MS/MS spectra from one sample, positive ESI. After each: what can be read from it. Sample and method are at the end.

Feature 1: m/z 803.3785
60.0447=5 C2H6NO+
70.0652=100 C4H8N+
84.0444=9 C4H6NO+
86.0964=21 C5H12N+
88.0393=9 C3H6NO2+
102.0550=8 C4H8NO2+
127.0867=14 C6H11N2O+
155.0815=8 C7H11N2O2+
157.0970=11 C7H13N2O2+
167.0816=15 C8H11N2O2+
173.1284=6 C8H17N2O2+
181.0608=8 C8H9N2O3+
185.0921=9 C8H13N2O3+
217.0816=8 C8H13N2O5+
224.1028=11 C10H14N3O3+
242.1136=5 C10H16N3O4+
415.2543=11
472.2759=5
559.3071=5
650.2753=7 C27H44N3O15+
668.2879=17 C28H42N7O12+
686.2993=9
Call: Likely formula C33H54N8O15 ([M+H]+, ion C33H55N8O15+). Observed at 3.9 min.

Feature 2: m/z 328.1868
55.0545=7 C4H7+
70.0653=1
72.0808=100 C4H10N+
84.0444=20 C4H6NO+
86.0966=2
98.8685=1
99.0441=3
118.0862=55 C5H12NO2+
126.8336=1
138.0911=3
155.1178=3
183.1129=31 C9H15N2O2+
211.1078=6 C10H15N2O3+
Call: Likely formula C15H25N3O5 ([M+H]+, ion C15H26N3O5+). Observed at 3.9 min.
Ranked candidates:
CC(C)C(NC(=O)C(NC(=O)C1CCC(=O)N1)C(C)C)C(=O)O as [M+H]+ (in silico), p=0.19
Glu-Val-Val, CC(C)C(NC(=O)C(NC(=O)C(N)CCC(=O)O)C(C)C)C(=O)O as [M+H-H2O]+, p=0.11
not listed, p=0.70

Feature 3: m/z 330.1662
60.0446=14 C2H6NO+
70.0652=8 C4H8N+
71.0685=1
72.0806=2
84.0444=18 C4H6NO+
86.0964=100 C5H12N+
98.0600=6 C5H8NO+
126.0550=22 C6H8NO2+
132.1020=59 C6H14NO2+
154.0497=2
155.1180=3
171.0766=8 C7H11N2O3+
173.1282=3
181.0611=3
199.0715=6 C8H11N2O4+
201.1231=2
219.1339=6 C9H19N2O4+
230.1584=2
266.1490=3
284.1606=1
312.1548=1
330.1643=2 C14H24N3O6+ (precursor)
Call: Likely formula C14H23N3O6 ([M+H]+, ion C14H24N3O6+). Observed at 3.7 min.
Ranked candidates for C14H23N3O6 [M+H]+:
CC(C)CC(NC(=O)C(CO)NC(=O)C1CCC(=O)N1)C(=O)O (in silico), p=0.07
CCC(C)C(NC(=O)C(CO)NC(=O)C1CCC(=O)N1)C(=O)O (in silico), p=0.07
not listed, p=0.86

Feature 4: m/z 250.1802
55.9076=2
69.0698=6 C5H9+
81.0697=6 C6H9+
102.1082=2
107.0491=40 C7H7O+
133.0647=34 C9H9O+
145.0648=9
159.0804=9
164.1360=2
201.1272=20 C14H17O+ (CH7NO lost)
232.1694=100 C15H22NO+ (H2O lost)
250.1798=87 C15H24NO2+ (precursor)
Call: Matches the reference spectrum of N,O-Didesvenlafaxine. Formula C15H23NO2, ion [M+H]+, structure CNCC(c1ccc(O)cc1)C1(O)CCCCC1. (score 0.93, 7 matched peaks). Observed at 3.9 min.

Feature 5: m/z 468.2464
56.0498=1
70.0652=100 C4H8N+
84.0444=9 C4H6NO+
84.0808=1
86.0964=12 C5H12N+
101.0710=2
104.0531=1
110.0713=1
115.0865=2
120.0809=3
129.0656=1
129.1023=2
130.0500=13 C5H8NO3+
141.1017=2
147.0765=24 C5H11N2O3+
197.1286=3
217.1364=1
227.1019=4
229.1549=4
244.1290=79 C10H18N3O4+
284.1615=1
322.1775=1
Call: Composition C21H34N5O7+; not identified further. Observed at 3.8 min.

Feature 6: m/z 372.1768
55.0181=4
56.0497=4
69.0700=7 C5H9+
73.0284=3
84.0444=74 C4H6NO+
86.0964=100 C5H12N+
89.0597=3
99.0440=32 C5H7O2+
102.0549=13 C4H8NO2+
117.0545=3
129.0656=6 C5H9N2O2+
132.1019=74 C6H14NO2+
167.0816=9 C8H11N2O2+
195.0766=11 C9H11N2O3+
195.1227=4
197.1284=5 C10H17N2O2+
205.1069=2
213.0870=8 C9H13N2O4+
241.0815=14 C10H13N2O5+
243.1343=4
249.1331=3
355.1954=2
Call: Composition C16H26N3O7+; not identified further. Likely class: Carboxylic acids and derivatives. Observed at 3.8 min.
Ranked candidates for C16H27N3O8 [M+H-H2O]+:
Glu-Glu-Leu, CC(C)CC(NC(=O)C(CCC(=O)O)NC(=O)C(N)CCC(=O)O)C(=O)O, p=0.10
Glu-Glu-Ile, CCC(C)C(NC(=O)C(CCC(=O)O)NC(=O)C(N)CCC(=O)O)C(=O)O, p=0.04
not listed, p=0.86

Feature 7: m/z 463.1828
56.0498=2
70.0652=5 C4H8N+
84.0444=46 C4H6NO+
86.0965=3
96.0445=2
102.0550=29 C4H8NO2+
103.0542=3
113.0710=2
120.0808=100 C8H10N+
130.0499=12 C5H8NO3+
141.0658=7 C6H9N2O2+
149.0599=2
166.0863=44 C9H12NO2+
169.0608=9 C7H9N2O3+
170.0448=2
187.0714=2
231.1126=10 C13H15N2O2+
270.1079=6 C11H16N3O5+
277.1181=12 C14H17N2O4+
295.1277=1
298.1032=11 C12H16N3O6+
399.1658=5 C20H23N4O5+ (CH2O2 + H2O lost)
Call: Likely formula C21H26N4O8 ([M+H]+, ion C21H27N4O8+). Observed at 3.9 min.
Ranked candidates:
O=C(O)CCC(NC(=O)CNC(=O)C1CCC(=O)N1)C(=O)NC(Cc1ccccc1)C(=O)O as [M+H]+ (in silico), p=0.17
NCC(=O)NC(CCC(=O)O)C(=O)NC(CCC(=O)O)C(=O)NC(Cc1ccccc1)C(=O)O as [M+H-H2O]+ (in silico), p=0.03
not listed, p=0.80

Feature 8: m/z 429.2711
56.0497=2
70.0652=100 C4H8N+
72.0808=7 C4H10N+
74.0601=5 C3H8NO+
84.0443=1
86.0964=4 C5H12N+
101.0711=4 C4H9N2O+
128.1070=4
129.1019=1
173.1285=13 C8H17N2O2+
183.1492=3
201.1234=4
215.1387=3
229.1546=86 C11H21N2O3+
Call: Likely formula C20H36N4O6 ([M+H]+, ion C20H37N4O6+). Observed at 3.9 min.
Ranked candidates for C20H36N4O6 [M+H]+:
CCC(C)C(NC(=O)C1CCCN1C(=O)C(NC(=O)C(N)C(C)O)C(C)C)C(=O)O (in silico), p=0.09
CC(C)CC(NC(=O)C1CCCN1C(=O)C(NC(=O)C(N)C(C)O)C(C)C)C(=O)O (in silico), p=0.03
not listed, p=0.88

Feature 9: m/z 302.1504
70.0652=29
86.0966=2
114.0551=21
115.0544=3
116.0707=19
117.0573=2
125.0711=3
130.0652=16
132.0809=48 C9H10N+
142.0655=7
144.0809=12 C10H10N+
159.0917=100 C10H11N2+
160.0760=4
170.0600=23 C11H8NO+
171.0765=5
172.0755=3
257.1283=3 C15H17N2O2+ (CH3NO lost)
285.1233=61 C16H17N2O3+ (NH3 lost)
302.1497=12 C16H20N3O3+ (precursor)
Call: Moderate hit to trp-pro, NC(Cc1c[nH]c2ccccc12)C(=O)N1CCCC1C(=O)O; C16H19N3O3 as [M+H]+. The formula is firmer than the structure. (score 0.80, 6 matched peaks). Observed at 3.8 min.

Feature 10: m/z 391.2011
56.0497=17 C3H6N+
61.0108=14 C2H5S+
70.0651=5 C4H8N+
75.0553=4
82.0651=26 C5H8N+
86.0964=26 C5H12N+
104.0528=21 C4H10NS+
127.0866=100 C6H11N2O+
130.0686=3
132.1019=12 C6H14NO2+
143.1179=22 C7H15N2O+
175.0899=54 C7H15N2OS+
186.0585=2
189.0685=2
189.1232=35 C8H17N2O3+
203.0848=39
260.1060=9 C10H18N3O3S+
320.1635=5 C13H26N3O4S+ (C3H5NO lost)
330.1476=3
345.1953=2
373.1895=3
391.2007=4 C16H31N4O5S+ (precursor)
Call: Likely formula C16H30N4O5S ([M+H]+, ion C16H31N4O5S+). Observed at 3.8 min.

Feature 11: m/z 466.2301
60.0446=8 C2H6NO+
70.0288=6 C3H4NO+
70.0652=9 C4H8N+
72.0808=9 C4H10N+
84.0810=4
86.0965=4 C5H12N+
87.0554=13 C3H7N2O+
98.0237=4 C4H4NO2+
115.0502=9 C4H7N2O2+
120.0809=100 C8H10N+
129.0658=5 C5H9N2O2+
144.0812=4
157.0609=8 C6H9N2O3+
174.0873=10 C6H12N3O3+
202.0821=11 C7H12N3O4+
207.1131=6 C11H15N2O2+
214.0979=5 C12H12N3O+
235.1073=5 C12H15N2O3+
265.1543=20 C14H21N2O3+
331.1398=8 C16H19N4O4+
332.1227=4
349.1506=16 C16H21N4O5+
Call: Likely formula C21H31N5O7 ([M+H]+, ion C21H32N5O7+). Observed at 3.7 min.
Ranked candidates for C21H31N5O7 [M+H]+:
CC(C)C(NC(=O)C(Cc1ccccc1)NC(=O)C(CO)NC(=O)C(N)CC(N)=O)C(=O)O (in silico), p=0.22
not listed, p=0.78

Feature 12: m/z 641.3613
70.0652=100 C4H8N+
72.0808=7 C4H10N+
86.0964=18 C5H12N+
115.0865=4
118.0862=6 C5H12NO2+
127.0867=16 C6H11N2O+
129.0660=4 C5H9N2O2+
143.0814=4 C6H11N2O2+
155.0815=58 C7H11N2O2+
155.1173=4 C8H15N2O+
171.1133=4
189.1235=5 C8H17N2O3+
198.1237=6 C9H16N3O2+
200.1393=9 C9H18N3O2+
226.1185=37 C10H16N3O3+
228.1331=4
269.1606=6 C12H21N4O3+
297.1557=16 C13H21N4O4+
414.2343=77 C18H32N5O6+
453.2456=6 C20H33N6O6+
524.2813=6 C23H38N7O7+
641.3543=10 C28H49N8O9+ (precursor)
Call: Likely formula C28H48N8O9 ([M+H]+, ion C28H49N8O9+). Likely class: Carboxylic acids and derivatives. Observed at 3.8 min.

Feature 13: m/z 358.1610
70.0287=1
70.0651=6 C4H8N+
84.0444=24 C4H6NO+
86.0964=100 C5H12N+
88.0394=12 C3H6NO2+
116.0706=5 C5H10NO2+
132.1020=48 C6H14NO2+
136.0398=2
139.0503=6 C6H7N2O2+
141.1024=1
155.0816=1
166.0866=1
181.0606=15 C8H9N2O3+
183.1129=1
199.0711=4 C8H11N2O4+
201.1236=2
209.0551=1
227.0666=5 C9H11N2O5+
229.1549=2
247.1293=3
294.1453=3
312.1584=1
Call: Likely formula C15H23N3O7 ([M+H]+, ion C15H24N3O7+). Observed at 3.7 min.
Ranked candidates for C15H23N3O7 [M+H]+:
CCC(C)C(NC(=O)C(CC(=O)O)NC(=O)C1CCC(=O)N1)C(=O)O (in silico), p=0.14
not listed, p=0.86

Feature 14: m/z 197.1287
56.0498=2
62.0686=1
69.0699=5 C5H9+
84.0444=100 C4H6NO+
86.0964=88 C5H12N+
96.0444=4 C5H6NO+
113.0710=5 C5H9N2O+ (C5H8O lost)
129.0660=9 C5H9N2O2+ (C5H8 lost)
141.0659=5 C6H9N2O2+ (C4H8 lost)
152.1069=6 C9H14NO+ (CH3NO lost)
197.1286=12 C10H17N2O2+ (precursor)
Call: Composition C10H17N2O2+; not identified further. May be an in-source fragment. Observed at 3.9 min.

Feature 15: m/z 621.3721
70.0652=89 C4H8N+
83.0604=4 C4H7N2+
86.0964=31 C5H12N+
95.0604=4 C5H7N2+
110.0713=100 C5H8N3+
136.0868=12 C7H10N3+
138.0663=6 C6H8N3O+
157.1334=9 C8H17N2O+
162.1026=15 C9H12N3+
166.0611=27 C7H8N3O2+
181.1086=9 C8H13N4O+
207.1240=20 C10H15N4O+
209.1034=15 C9H13N4O2+
235.1188=74 C11H15N4O2+
249.1702=4
306.1558=8
340.1973=8 C15H26N5O4+
350.1818=6 C16H24N5O4+
419.2397=14 C20H31N6O4+
437.2503=56 C20H33N6O5+
490.2768=15 C23H36N7O5+
621.3715=52 C29H49N8O7+ (precursor)
Call: Likely formula C29H48N8O7 ([M+H]+, ion C29H49N8O7+). Observed at 3.7 min.

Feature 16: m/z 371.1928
56.0496=2
70.0652=8 C4H8N+
72.0809=2
83.0604=2
84.0444=100 C4H6NO+
84.0807=1
86.0964=48 C5H12N+
101.0708=2
116.0705=7 C5H10NO2+
129.0659=40 C5H9N2O2+
132.1019=23 C6H14NO2+
147.0767=1
167.0815=3
195.0763=7 C9H11N2O3+
197.1283=5 C10H17N2O2+
212.1031=12 C9H14N3O3+
223.0716=3
240.0979=34 C10H14N3O4+
243.1337=8 C11H19N2O4+
308.1605=2
325.1848=1
354.1653=4
Call: Likely formula C16H26N4O6 ([M+H]+, ion C16H27N4O6+). Observed at 3.7 min.
Ranked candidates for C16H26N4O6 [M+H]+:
CC(C)CC(NC(=O)C(CCC(N)=O)NC(=O)C1CCC(=O)N1)C(=O)O (in silico), p=0.09
CCC(C)C(NC(=O)C(CCC(N)=O)NC(=O)C1CCC(=O)N1)C(=O)O (in silico), p=0.03
not listed, p=0.88

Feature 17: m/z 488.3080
56.0499=4 C3H6N+
70.0651=28 C4H8N+
72.0810=4 C4H10N+
84.0445=7 C4H6NO+
84.0808=89 C5H10N+
86.0964=50 C5H12N+
88.0395=3
102.0552=4 C4H8NO2+
120.0811=5 C8H10N+
129.0662=3
129.1022=100 C6H13N2O+
130.0865=3
141.1019=3
147.1127=4 C6H15N2O2+
156.1019=4
201.1230=15 C9H17N2O3+
230.1143=8 C9H16N3O4+
244.0920=5 C9H14N3O5+
252.1710=3
260.1971=23 C12H26N3O3+
373.2806=7 C18H37N4O4+
488.3076=43 C22H42N5O7+ (precursor)
Call: Likely formula C22H41N5O7 ([M+H]+, ion C22H42N5O7+). Observed at 3.9 min.

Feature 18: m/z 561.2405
56.0497=8 C3H6N+
70.0652=32 C4H8N+
72.0808=15 C4H10N+
84.0443=100 C4H6NO+
84.0808=8 C5H10N+
86.0964=67 C5H12N+
102.0550=96 C4H8NO2+
113.0708=6 C5H9N2O+
129.0658=6 C5H9N2O2+
129.1023=9 C6H13N2O+
132.1020=26 C6H14NO2+
144.0654=20 C6H10NO3+
167.0814=5 C8H11N2O2+
172.0604=33 C7H10NO4+
197.1290=14 C10H17N2O2+
241.0823=12 C10H13N2O5+
243.1329=16 C11H19N2O4+
259.0923=23 C10H15N2O6+
301.1029=20 C12H17N2O7+
311.1702=5
372.1769=8 C16H26N3O7+
430.1442=8 C17H24N3O10+
Call: Likely formula C23H36N4O12 ([M+H]+, ion C23H37N4O12+). Likely class: Polypeptides. Observed at 3.8 min.
Ranked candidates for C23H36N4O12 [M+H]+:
CCC(C)C(NC(=O)C(CCC(=O)O)NC(=O)C(CCC(=O)O)NC(=O)C(CCC(=O)O)NC(C)=O)C(=O)O (in silico), p=0.17
not listed, p=0.83

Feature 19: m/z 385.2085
70.0652=100 C4H8N+
72.0808=2
75.0554=3
84.0444=4
86.0964=42 C5H12N+
110.0598=1
129.1027=2
132.1018=17 C6H14NO2+
143.1181=10 C7H15N2O+
155.0812=5 C7H11N2O2+
169.1338=2
183.0771=2
203.1391=10 C9H19N2O3+
215.1390=71 C10H19N2O3+
226.1188=2
229.1543=5 C11H21N2O3+
254.1138=2
339.2033=2
Call: Composition C17H29N4O6+; not identified further. Another ion of the same compound would help confirm this. Observed at 3.9 min.

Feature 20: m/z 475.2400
70.0652=14 C4H8N+
72.0808=32 C4H10N+
84.0445=21 C4H6NO+
84.0808=12 C5H10N+
86.0965=100 C5H12N+
88.0393=8 C3H6NO2+
102.0551=16 C4H8NO2+
118.0861=7 C5H12NO2+
129.1023=12 C6H13N2O+
181.0610=12 C8H9N2O3+
197.1296=3
199.0713=12 C8H11N2O4+
201.1234=6 C9H17N2O3+
215.1386=4
217.0819=10 C8H13N2O5+
227.0666=6 C9H11N2O5+
231.1699=17 C11H23N2O3+
243.1335=4 C11H19N2O4+
245.0765=29 C9H13N2O6+
312.1566=3
340.1512=3
358.1593=8
Call: Likely formula C20H34N4O9 ([M+H]+, ion C20H35N4O9+). Observed at 3.8 min.

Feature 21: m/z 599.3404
70.0652=100 C4H8N+
84.0444=4 C4H6NO+
86.0964=30 C5H12N+
102.0550=6 C4H8NO2+
127.0867=11 C6H11N2O+
155.0816=31 C7H11N2O2+
183.1491=5 C10H19N2O+
187.0714=3
197.1283=3
203.1384=3
211.1436=4 C11H19N2O2+
215.1391=2
243.1330=3
256.1290=6 C11H18N3O4+
284.1241=19 C12H18N3O5+
300.1545=4
369.2134=3
397.2075=16 C18H29N4O6+
482.2985=3
486.2542=9 C21H36N5O8+
510.2934=8 C24H40N5O7+ (C3H7NO2 lost)
599.3397=47 C27H47N6O9+ (precursor)
Call: Likely formula C27H46N6O9 ([M+H]+, ion C27H47N6O9+). Observed at 3.9 min.

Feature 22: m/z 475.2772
56.0497=6 C3H6N+
69.0699=5 C5H9+
70.0652=12 C4H8N+
72.0808=14 C4H10N+
74.0600=17 C3H8NO+
84.0444=14 C4H6NO+
86.0964=100 C5H12N+
98.0599=2
102.0549=8 C4H8NO2+
110.0714=4
132.1022=8 C6H14NO2+
140.0708=3
173.0919=5 C7H13N2O3+
187.1442=6 C9H19N2O2+
190.0534=3
197.1283=4 C10H17N2O2+
215.1392=21 C10H19N2O3+
233.1494=24 C10H21N2O4+
243.1338=20 C11H19N2O4+
326.1702=3
344.1814=5 C15H26N3O6+
457.2665=7 C21H37N4O7+ (H2O lost)
Call: Likely formula C21H38N4O8 ([M+H]+, ion C21H39N4O8+). Observed at 3.8 min.

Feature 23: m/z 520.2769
70.0651=100 C4H8N+
72.0808=21 C4H10N+
86.0963=1
103.0541=1
116.0705=1
120.0808=73 C8H10N+
143.1179=19 C7H15N2O+
171.1127=11 C8H15N2O2+
185.0918=2
203.1025=97 C8H15N2O4+
217.1331=2
245.1283=4
273.1596=4
318.1809=5 C17H24N3O3+
332.1598=1
350.1704=26 C17H24N3O5+
415.2315=1
520.2761=2 C25H38N5O7+ (precursor)
Call: Likely formula C25H37N5O7 ([M+H]+, ion C25H38N5O7+). Observed at 3.9 min.
Ranked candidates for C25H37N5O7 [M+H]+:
CC(N)C(=O)NC(C(=O)NC(Cc1ccccc1)C(=O)N1CCCC1C(=O)NC(CO)C(=O)O)C(C)C (in silico), p=0.14
not listed, p=0.86

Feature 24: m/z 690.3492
70.0652=100 C4H8N+
74.0600=9 C3H8NO+
84.0445=4 C4H6NO+
86.0964=28 C5H12N+
104.0527=5 C4H10NS+
116.0706=6 C5H10NO2+
141.1021=6 C7H13N2O+
150.0583=10 C5H12NO2S+
157.0972=11 C7H13N2O2+
157.1336=19 C8H17N2O+
167.0815=12 C8H11N2O2+
169.0976=4 C8H13N2O2+
185.0921=9 C8H13N2O3+
185.1283=10 C9H17N2O2+
189.0873=4 C7H13N2O4+
190.0536=6 C7H12NO3S+
233.0950=4 C9H17N2O3S+
251.1061=8
268.1294=6 C12H18N3O4+
435.1903=55 C17H31N4O7S+
506.2289=10 C20H36N5O8S+
690.3513=5 C29H52N7O10S+ (precursor)
Call: Likely formula C29H51N7O10S ([M+H]+, ion C29H52N7O10S+). Observed at 3.8 min.

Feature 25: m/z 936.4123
56.0497=17 C3H6N+
70.0652=26 C4H8N+
84.0444=10 C4H6NO+
84.0808=100 C5H10N+
104.0527=27 C4H10NS+
129.1024=93 C6H13N2O+
130.0654=48 C9H8N+
132.0809=28 C9H10N+
144.0807=9 C10H10N+
159.0916=72 C10H11N2+
170.0602=33
171.0767=13 C7H11N2O3+
219.0807=10
240.1331=14 C9H16N6O2+•
260.1957=11
285.0862=11
302.1138=8
312.0954=8 C12H10N9O2+
382.1032=12
400.1123=17
635.3047=11
936.4174=73 C41H62N9O14S+ (precursor)
Call: Likely formula C41H61N9O14S ([M+H]+, ion C41H62N9O14S+). Observed at 3.9 min.

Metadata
Organism: Homo sapiens
Mass spectrometer: Q Exactive
Sample: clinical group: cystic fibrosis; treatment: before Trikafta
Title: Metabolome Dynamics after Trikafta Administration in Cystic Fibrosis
